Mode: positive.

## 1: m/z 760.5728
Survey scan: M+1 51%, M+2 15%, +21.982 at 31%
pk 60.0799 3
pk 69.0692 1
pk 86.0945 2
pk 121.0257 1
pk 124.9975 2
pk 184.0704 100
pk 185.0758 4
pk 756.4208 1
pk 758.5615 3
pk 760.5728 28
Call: Likely formula C42H82NO8P ([M+H]+, ion C42H83NO8P+). Confidence 0.93. Retention 12.7 min. Energy setting: 20.
Fragment ions: 184.0704 C5H15NO4P+; 760.5728 precursor

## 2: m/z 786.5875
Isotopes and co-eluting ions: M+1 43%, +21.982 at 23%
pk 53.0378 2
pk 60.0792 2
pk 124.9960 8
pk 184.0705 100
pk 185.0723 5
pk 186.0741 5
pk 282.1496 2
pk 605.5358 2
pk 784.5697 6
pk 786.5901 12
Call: Ion formula C44H85NO8P+; adduct and structure open. Likely class: Glycerophospholipids. Confidence 1.00. Retention 13.0 min. Energy setting: 20.
Fragment ions: 184.0705 C5H15NO4P+; 786.5901 precursor

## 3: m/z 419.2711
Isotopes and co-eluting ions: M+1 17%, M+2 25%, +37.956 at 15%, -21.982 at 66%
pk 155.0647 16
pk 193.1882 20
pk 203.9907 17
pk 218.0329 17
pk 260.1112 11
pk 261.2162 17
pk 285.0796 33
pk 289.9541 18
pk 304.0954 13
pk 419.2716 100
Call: Unknown. Retention 13.1 min. Energy setting: 20.

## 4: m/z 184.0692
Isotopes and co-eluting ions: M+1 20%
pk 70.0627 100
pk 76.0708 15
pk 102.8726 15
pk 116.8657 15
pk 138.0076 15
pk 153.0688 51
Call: Unknown. Retention 13.1 min. Energy setting: 20.

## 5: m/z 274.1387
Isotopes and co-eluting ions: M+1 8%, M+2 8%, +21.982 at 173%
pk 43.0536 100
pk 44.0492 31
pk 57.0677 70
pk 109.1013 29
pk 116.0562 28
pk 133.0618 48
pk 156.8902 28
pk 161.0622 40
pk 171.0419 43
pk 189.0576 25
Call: Ion formula C16H20NO3+; adduct and structure open. May be an in-source fragment. Confidence 0.93. Retention 13.1 min. Energy setting: 20.
Fragment ions: 43.0536 C3H7+; 44.0492 C2H6N+; 57.0677 C4H9+; 109.1013 C8H13+; 171.0419 C11H7O2+

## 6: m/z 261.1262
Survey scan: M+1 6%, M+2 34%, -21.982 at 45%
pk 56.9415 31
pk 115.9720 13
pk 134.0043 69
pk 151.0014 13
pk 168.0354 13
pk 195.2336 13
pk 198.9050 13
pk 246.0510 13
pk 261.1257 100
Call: Unknown. Retention 13.1 min. Energy setting: 20.

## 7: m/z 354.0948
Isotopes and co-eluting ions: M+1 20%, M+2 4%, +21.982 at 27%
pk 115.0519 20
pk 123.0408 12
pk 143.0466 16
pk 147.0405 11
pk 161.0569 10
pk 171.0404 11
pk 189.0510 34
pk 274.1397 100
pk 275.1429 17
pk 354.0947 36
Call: Likely formula C16H19NO6S ([M+H]+, ion C16H20NO6S+). Confidence 0.92. Retention 13.2 min. Energy setting: 20.
Candidates for C16H19NO6S [M+H]+, with the chance of each: O=C(C=CC=Cc1ccc(O)c(OS(=O)(=O)O)c1)N1CCCCC1 (in silico), p=0.07; O=C(C=CC=Cc1ccc(OS(=O)(=O)O)c(O)c1)N1CCCCC1 (in silico), p=0.04; other, p=0.89
Fragment ions: 115.0519 C9H7+; 143.0466 C10H7O+; 274.1397 C16H20NO3+ (loss of SO3); 354.0947 precursor

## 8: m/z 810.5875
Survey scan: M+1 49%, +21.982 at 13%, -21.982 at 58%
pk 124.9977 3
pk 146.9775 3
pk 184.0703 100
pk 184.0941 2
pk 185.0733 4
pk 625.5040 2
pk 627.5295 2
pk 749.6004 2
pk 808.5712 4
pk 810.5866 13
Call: Likely formula C46H84NO8P ([M+H]+, ion C46H85NO8P+). Confidence 0.94. Retention 14.0 min. Energy setting: 20.
Fragment ions: 184.0703 C5H15NO4P+

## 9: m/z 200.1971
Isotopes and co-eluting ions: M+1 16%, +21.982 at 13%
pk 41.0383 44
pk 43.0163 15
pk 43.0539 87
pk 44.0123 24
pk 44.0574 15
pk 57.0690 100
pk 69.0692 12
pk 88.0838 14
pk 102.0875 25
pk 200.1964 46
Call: Likely formula C12H25NO ([M+H]+, ion C12H26NO+). Confidence 0.97. Retention 14.3 min. Energy setting: 20.
Candidates for C12H25NO [M+H]+, with the chance of each: Dodecanamide, CCCCCCCCCCCC(N)=O, p=0.10; other, p=0.90
Fragment ions: 41.0383 C3H5+; 43.0163 C2H3O+; 43.0539 C3H7+; 44.0123 CH2NO+; 57.0690 C4H9+; 69.0692 C5H9+

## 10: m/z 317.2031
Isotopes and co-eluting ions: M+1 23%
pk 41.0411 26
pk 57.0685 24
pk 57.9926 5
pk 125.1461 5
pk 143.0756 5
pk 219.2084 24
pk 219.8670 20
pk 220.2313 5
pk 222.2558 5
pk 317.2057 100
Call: No annotation. Retention 14.4 min. Energy setting: 20.

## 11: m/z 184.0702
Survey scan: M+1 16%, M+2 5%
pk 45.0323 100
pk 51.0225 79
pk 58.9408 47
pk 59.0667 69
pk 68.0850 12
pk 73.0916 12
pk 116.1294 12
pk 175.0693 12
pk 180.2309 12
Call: Ion formula C5H15NO4P+; adduct and structure open. May be an in-source fragment. Confidence 0.94. Retention 14.5 min. Energy setting: 20.
Fragment ions: 45.0323 C2H5O+; 51.0225 C4H3+

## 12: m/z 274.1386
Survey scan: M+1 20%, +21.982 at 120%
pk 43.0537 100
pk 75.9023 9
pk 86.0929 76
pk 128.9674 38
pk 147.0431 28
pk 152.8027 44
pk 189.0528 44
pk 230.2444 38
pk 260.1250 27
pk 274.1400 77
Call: Ion formula C16H20NO3+; adduct and structure open. May be an in-source fragment. Confidence 0.93. Retention 14.5 min. Energy setting: 20.
Fragment ions: 43.0537 C3H7+; 147.0431 C9H7O2+; 189.0528 C11H9O3+ (loss of C5H11N); 260.1250 C15H18NO3+ (loss of CH2); 274.1400 precursor

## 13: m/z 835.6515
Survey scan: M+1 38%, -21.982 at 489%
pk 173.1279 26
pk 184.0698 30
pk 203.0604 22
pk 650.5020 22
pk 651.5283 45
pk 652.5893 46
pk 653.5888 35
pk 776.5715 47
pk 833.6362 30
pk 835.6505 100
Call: Not annotated. Retention 14.5 min. Energy setting: 20.

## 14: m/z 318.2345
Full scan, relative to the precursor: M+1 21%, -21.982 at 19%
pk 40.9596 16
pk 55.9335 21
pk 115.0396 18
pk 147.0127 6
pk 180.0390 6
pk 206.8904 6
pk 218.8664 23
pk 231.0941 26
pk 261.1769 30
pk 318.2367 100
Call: No annotation. Retention 14.8 min. Energy setting: 20.

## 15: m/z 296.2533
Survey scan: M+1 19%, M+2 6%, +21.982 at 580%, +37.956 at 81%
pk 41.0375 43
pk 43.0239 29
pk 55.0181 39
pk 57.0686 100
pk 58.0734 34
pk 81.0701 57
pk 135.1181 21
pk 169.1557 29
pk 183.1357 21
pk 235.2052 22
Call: Ion formula C16H35NNaO2+; adduct and structure open. This ion alone may not settle the call. Confidence 0.97. Retention 15.0 min. Energy setting: 20.
Fragment ions: 41.0375 C3H5+; 55.0181 C3H3O+; 57.0686 C4H9+; 81.0701 C6H9+; 183.1357 C9H20NaO2+

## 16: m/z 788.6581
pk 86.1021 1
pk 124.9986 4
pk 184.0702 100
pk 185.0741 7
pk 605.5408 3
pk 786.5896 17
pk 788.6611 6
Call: Likely formula C45H90NO7P ([M+H]+, ion C45H91NO7P+). Likely class: Glycerophospholipids. Confidence 0.97. Retention 15.3 min. Energy setting: 20.
Fragment ions: 124.9986 C2H6O4P+; 184.0702 C5H15NO4P+

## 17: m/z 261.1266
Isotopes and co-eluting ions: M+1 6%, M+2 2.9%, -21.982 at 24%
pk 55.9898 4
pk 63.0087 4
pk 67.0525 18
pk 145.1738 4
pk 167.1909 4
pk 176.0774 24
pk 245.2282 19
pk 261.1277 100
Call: No annotation. Retention 15.3 min. Energy setting: 20.

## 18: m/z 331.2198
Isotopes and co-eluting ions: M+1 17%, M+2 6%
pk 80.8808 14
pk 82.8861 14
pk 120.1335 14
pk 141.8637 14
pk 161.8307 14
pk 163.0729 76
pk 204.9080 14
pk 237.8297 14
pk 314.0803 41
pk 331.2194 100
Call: No annotation. Retention 17.0 min. Energy setting: 20.

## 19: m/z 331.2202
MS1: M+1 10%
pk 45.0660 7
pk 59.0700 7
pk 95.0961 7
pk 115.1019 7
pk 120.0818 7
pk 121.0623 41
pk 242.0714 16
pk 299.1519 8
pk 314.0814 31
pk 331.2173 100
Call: Not annotated. Retention 17.4 min. Energy setting: 20.

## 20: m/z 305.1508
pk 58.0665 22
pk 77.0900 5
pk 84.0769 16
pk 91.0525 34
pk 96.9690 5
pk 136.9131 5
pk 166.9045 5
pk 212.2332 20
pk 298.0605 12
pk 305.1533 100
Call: No confident match or formula. Retention 17.6 min. Energy setting: 20.

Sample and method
Organism or sample type: Homo sapiens
Acquired on: Bruker TIMS tof MS
Sample metadata: extract: untreated raw urine; material: urine; factor: Metabolite peak Area; sample source: Urine
Study: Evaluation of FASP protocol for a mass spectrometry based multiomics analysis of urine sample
